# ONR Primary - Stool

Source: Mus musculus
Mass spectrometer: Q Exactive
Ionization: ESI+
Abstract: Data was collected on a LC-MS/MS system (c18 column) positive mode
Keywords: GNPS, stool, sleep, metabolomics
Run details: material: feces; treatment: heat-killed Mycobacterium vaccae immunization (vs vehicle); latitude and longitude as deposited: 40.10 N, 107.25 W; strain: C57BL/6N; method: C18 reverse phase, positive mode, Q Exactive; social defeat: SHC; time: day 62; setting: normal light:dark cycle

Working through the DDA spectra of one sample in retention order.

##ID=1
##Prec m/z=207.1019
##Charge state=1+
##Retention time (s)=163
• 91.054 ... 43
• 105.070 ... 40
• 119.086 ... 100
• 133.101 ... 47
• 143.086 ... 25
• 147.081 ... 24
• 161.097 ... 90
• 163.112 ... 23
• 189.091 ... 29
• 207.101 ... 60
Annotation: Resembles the [M+H]+ spectrum of 2-Methyl-3-methoxy-4-phenylbutyric acid (COC(Cc1ccccc1)C(C)C(=O)O, m/z 209.1172); the precursor differs by -H2. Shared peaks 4, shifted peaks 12. Formula C12H14O3, [M+H]+. Treat the relationship as a lead only.

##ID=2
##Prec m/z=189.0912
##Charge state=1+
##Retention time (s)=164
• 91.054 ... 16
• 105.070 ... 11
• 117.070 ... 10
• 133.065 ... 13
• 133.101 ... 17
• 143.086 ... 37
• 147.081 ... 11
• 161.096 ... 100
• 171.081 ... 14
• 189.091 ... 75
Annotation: The ion is C12H13O2+. (p = 1.00) Possibly an in-source product of 1.

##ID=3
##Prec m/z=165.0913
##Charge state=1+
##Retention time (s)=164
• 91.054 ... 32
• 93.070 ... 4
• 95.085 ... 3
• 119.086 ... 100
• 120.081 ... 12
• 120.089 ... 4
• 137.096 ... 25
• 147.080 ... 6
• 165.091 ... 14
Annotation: The ion is best explained as C10H13O2+.

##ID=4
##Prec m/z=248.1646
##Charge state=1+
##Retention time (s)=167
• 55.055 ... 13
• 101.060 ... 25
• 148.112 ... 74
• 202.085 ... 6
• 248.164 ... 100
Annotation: The ion is C15H22NO2+. (p = 0.99)

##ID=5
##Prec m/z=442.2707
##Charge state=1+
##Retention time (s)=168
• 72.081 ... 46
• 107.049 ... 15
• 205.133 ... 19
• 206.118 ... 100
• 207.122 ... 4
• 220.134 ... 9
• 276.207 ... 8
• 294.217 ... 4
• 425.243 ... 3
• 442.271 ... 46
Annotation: Likely formula C25H35N3O4 ([M+H]+, ion C25H36N3O4+). Class: Phenols. (p = 0.96).
Structure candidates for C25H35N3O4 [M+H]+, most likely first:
NCCCCN(CCCNC(=O)CCc1ccc(O)cc1)C(=O)CCc1ccc(O)cc1 (in silico) (0.17)
O=C(CCc1ccc(O)cc1)NCCCCNCCCNC(=O)CCc1ccc(O)cc1 (in silico) (0.03)
something else (0.80)

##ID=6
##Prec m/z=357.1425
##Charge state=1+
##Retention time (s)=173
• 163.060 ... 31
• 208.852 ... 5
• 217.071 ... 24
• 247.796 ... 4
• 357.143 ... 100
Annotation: The ion is C17H22N2NaO5+. This ion alone may not settle the call. (p = 0.92)

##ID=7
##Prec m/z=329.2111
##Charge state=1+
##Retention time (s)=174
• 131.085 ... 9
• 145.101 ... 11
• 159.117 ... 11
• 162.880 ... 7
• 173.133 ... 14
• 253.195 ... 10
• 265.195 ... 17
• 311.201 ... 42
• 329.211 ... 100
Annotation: The ion is C21H29O3+. (p = 0.99).
Structure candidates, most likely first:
CC1OC(=O)C23CC=C4C(CCC5CC(=O)CCC45C)C2CCC13 as [M+H]+ (0.20)
CC12CCC(O)CC1=CCC1C2CCC2(C)C1CC1OC12C(=O)CO as [M+H-H2O]+ (0.06)
CC12CCC3C(CCC4CC(=O)CCC43C)C1=CC=C2C(=O)CO as [M+H]+ (0.05)
something else (0.69)

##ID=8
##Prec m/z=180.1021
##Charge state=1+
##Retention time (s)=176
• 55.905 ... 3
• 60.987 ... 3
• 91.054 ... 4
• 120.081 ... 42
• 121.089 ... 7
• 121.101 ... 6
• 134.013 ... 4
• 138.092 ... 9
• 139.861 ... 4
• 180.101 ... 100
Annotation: The ion is C10H14NO2+. (p = 1.00)

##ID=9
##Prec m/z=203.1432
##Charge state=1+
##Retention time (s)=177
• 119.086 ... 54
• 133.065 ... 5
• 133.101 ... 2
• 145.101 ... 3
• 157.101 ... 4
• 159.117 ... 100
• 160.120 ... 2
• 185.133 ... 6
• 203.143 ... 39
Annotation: The ion is C14H19O+. Possibly formed in the source. (p = 0.99)

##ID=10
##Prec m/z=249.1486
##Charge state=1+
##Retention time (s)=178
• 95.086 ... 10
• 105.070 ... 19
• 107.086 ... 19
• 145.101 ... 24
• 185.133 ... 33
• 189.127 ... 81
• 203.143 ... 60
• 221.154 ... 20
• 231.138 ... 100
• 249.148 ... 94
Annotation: The ion is C15H21O3+. (p = 1.00)

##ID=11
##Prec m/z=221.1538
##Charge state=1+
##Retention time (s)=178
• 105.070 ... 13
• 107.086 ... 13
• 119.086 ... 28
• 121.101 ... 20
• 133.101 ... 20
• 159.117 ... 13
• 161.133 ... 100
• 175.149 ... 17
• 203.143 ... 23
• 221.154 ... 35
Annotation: The ion is C14H21O2+. (p = 1.00)

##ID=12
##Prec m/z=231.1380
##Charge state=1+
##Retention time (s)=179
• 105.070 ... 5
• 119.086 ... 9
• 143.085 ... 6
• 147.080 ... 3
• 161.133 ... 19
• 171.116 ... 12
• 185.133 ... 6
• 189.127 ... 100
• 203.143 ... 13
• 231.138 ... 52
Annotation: The ion is C15H19O2+. (p = 1.00)

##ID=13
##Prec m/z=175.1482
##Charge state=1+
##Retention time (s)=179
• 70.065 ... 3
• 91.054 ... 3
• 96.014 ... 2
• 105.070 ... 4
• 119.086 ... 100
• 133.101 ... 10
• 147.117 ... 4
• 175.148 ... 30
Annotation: The ion is C13H19+. (p = 0.99)

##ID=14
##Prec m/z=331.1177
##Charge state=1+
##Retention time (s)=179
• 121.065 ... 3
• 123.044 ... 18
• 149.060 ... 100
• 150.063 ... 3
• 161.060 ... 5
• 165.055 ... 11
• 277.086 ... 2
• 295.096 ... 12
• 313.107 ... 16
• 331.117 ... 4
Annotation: Likely formula C18H18O6 ([M+H]+, ion C18H19O6+). Class: Furanoid lignans. (p = 0.99).
Structure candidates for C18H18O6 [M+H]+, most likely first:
3,4-bis[(3,4-dihydroxyphenyl)methyl]oxolan-2-one, O=C1OCC(Cc2ccc(O)c(O)c2)C1Cc1ccc(O)c(O)c1 (0.13)
O=C1OCC(Cc2cc(O)cc(O)c2)C1Cc1cc(O)cc(O)c1 (in silico) (0.06)
something else (0.81)

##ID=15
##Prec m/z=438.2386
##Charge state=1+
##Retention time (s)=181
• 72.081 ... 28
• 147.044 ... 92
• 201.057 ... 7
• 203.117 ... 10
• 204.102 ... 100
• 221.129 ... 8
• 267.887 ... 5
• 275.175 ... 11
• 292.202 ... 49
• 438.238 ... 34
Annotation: Level 3: C25H31N3O4 | [M+H]+ | Dicoumaroyl Spermidine or isomer | O=C(C=Cc1ccc(O)cc1)NCCCCNCCCNC(=O)C=Cc1ccc(O)cc1. Class: Benzenoids > Benzene and substituted derivatives.

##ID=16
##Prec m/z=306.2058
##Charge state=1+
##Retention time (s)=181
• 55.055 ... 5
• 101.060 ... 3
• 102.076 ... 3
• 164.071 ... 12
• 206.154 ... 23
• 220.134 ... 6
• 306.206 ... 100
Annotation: The ion is C18H28NO3+. (p = 0.97)

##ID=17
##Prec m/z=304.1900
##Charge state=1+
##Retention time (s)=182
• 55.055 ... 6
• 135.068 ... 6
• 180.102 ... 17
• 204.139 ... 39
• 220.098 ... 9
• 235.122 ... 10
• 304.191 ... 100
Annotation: The ion is C18H26NO3+. (p = 0.93)

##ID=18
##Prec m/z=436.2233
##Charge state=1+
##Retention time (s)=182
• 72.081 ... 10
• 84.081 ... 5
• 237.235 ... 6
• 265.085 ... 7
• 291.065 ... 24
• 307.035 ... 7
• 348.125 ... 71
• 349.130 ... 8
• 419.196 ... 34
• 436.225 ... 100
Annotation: Likely formula C25H29N3O4 ([M+H]+, ion C25H30N3O4+). (p = 0.95).
Structure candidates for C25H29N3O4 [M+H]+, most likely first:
Cadabicine, O=C1C=Cc2ccc(O)c(c2)Oc2ccc(cc2)C=CC(=O)NCCCNCCCCN1 (0.22)
O=C1C=Cc2ccc(cc2)Oc2cc(ccc2O)C=CC(=O)NCCCNCCCCN1 (in silico) (0.06)
something else (0.72)

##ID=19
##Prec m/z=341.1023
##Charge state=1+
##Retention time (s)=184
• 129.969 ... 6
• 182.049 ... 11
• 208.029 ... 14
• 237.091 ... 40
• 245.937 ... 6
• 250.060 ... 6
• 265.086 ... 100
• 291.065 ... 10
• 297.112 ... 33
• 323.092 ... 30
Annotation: Likely formula C19H16O6 ([M+H]+, ion C19H17O6+). (p = 0.93)

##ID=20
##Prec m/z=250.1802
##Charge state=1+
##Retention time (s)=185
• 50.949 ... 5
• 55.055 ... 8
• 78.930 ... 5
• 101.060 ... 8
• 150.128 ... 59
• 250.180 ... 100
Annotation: The ion is C15H24NO2+. (p = 0.99)

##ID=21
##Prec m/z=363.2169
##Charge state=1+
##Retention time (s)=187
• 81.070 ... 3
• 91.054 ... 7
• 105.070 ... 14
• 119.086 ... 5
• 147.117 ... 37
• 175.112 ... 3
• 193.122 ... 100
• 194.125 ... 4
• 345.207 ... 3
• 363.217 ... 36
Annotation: Likely formula C21H30O5 ([M+H]+, ion C21H31O5+). (p = 0.73)

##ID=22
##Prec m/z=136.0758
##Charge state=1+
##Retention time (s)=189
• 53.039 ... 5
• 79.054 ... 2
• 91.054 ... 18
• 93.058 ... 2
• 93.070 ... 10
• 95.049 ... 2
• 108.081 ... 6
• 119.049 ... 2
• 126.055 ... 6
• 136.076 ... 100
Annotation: The ion is C8H10NO+. (p = 1.00)

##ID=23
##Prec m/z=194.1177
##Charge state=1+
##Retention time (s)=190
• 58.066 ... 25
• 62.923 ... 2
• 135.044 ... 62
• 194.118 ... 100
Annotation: Likely formula C11H15NO2 ([M+H]+, ion C11H16NO2+). (p = 0.94).
Structure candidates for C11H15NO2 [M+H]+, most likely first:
1,3-Benzodioxolylbutanamine, CCC(N)Cc1ccc2c(c1)OCO2 (0.27)
3-[[ethyl(methyl)amino]methyl]benzoic acid, CCN(C)Cc1cccc(C(=O)O)c1 (0.07)
CNC(C)Cc1cccc(C(=O)O)c1 (in silico) (0.03)
something else (0.63)

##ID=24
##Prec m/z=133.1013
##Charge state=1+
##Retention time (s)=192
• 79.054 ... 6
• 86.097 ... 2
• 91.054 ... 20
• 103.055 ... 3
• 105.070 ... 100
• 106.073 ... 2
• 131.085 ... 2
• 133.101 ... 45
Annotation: The ion is C10H13+. (p = 1.00)

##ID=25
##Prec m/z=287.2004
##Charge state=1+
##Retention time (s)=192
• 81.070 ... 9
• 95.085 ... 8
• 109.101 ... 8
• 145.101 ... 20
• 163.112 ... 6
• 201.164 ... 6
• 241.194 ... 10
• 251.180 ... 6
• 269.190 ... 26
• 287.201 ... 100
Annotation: Level 4: C19H27O2+.

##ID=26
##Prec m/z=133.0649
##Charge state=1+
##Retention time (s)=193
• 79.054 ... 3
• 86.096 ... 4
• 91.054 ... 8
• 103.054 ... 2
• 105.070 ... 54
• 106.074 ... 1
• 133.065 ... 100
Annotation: The ion is C9H9O+. (p = 1.00)

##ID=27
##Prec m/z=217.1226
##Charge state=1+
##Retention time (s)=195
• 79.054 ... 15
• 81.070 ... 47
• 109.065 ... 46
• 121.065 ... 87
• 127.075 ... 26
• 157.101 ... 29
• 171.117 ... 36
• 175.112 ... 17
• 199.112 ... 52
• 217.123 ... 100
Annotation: The ion is C14H17O2+. (p = 0.99)

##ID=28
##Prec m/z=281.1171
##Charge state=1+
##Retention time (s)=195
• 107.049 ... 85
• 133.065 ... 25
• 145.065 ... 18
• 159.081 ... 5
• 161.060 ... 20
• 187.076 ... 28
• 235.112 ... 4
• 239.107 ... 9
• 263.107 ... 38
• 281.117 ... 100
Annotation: The ion is C18H17O3+. (p = 1.00).
Structure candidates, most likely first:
Enterolactone, O=C1OCC(Cc2cccc(O)c2)C1Cc1cccc(O)c1 as [M+H-H2O]+ (0.24)
O=CC(=Cc1ccc(O)cc1)CC=Cc1ccc(O)cc1 as [M+H]+ (0.09)
something else (0.67)

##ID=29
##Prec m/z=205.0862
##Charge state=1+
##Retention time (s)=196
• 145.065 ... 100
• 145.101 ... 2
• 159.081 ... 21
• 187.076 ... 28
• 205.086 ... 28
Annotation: The ion is C12H13O3+. (p = 1.00)

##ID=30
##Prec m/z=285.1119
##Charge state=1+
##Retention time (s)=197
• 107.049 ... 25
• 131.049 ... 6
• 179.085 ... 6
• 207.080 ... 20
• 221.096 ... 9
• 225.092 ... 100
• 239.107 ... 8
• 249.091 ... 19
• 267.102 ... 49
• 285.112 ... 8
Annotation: Likely formula C17H16O4 ([M+H]+, ion C17H17O4+). (p = 0.95)

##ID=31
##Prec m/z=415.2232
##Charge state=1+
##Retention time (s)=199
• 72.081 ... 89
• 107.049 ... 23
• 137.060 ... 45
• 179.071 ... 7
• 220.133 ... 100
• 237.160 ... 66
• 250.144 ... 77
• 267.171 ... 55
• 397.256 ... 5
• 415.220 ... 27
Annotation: Likely formula C23H30N2O5 ([M+H]+, ion C23H31N2O5+). (p = 0.99).
Structure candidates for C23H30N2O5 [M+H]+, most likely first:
COc1cc(CCC(=O)NCCCCNC(=O)CCc2ccc(O)cc2)ccc1O (in silico) (0.21)
something else (0.79)

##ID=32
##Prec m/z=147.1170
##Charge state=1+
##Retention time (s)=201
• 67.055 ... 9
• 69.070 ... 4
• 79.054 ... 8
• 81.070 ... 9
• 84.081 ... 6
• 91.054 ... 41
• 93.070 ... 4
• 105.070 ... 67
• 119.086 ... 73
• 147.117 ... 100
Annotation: The ion is C11H15+. (p = 1.00)

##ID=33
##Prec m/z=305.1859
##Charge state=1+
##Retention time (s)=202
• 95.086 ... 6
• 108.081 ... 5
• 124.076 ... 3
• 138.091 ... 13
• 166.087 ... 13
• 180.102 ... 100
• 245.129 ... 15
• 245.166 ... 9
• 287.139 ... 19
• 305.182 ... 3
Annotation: Ion formula probably C17H25N2O3+. (p = 0.61)

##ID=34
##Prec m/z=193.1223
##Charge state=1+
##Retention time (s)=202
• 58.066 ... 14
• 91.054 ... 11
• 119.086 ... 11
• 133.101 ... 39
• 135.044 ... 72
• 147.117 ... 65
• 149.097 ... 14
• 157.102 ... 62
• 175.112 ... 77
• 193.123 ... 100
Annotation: The ion is C12H17O2+. (p = 1.00)

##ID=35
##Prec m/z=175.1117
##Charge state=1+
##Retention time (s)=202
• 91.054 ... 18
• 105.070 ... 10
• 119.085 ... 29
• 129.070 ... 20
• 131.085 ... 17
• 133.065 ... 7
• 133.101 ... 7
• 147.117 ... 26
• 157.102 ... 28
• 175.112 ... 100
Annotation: The ion is C12H15O+. (p = 1.00)

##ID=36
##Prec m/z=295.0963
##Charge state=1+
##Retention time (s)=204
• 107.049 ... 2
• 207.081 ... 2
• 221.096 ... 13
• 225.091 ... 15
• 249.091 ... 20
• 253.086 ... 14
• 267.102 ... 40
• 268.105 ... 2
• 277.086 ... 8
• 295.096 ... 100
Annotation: The ion is C18H15O4+. (p = 1.00)

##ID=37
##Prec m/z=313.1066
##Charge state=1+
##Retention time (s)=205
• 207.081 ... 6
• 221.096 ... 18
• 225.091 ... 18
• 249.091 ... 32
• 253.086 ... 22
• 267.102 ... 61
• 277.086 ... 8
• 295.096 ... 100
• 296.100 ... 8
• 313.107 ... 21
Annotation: Likely formula C18H16O5 ([M+H]+, ion C18H17O5+). (p = 0.90)

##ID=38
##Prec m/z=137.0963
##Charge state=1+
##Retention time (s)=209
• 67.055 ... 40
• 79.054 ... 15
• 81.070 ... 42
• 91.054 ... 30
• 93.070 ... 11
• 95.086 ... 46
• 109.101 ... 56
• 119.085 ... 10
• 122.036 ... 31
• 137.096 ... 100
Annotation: The ion is C9H13O+. (p = 1.00)
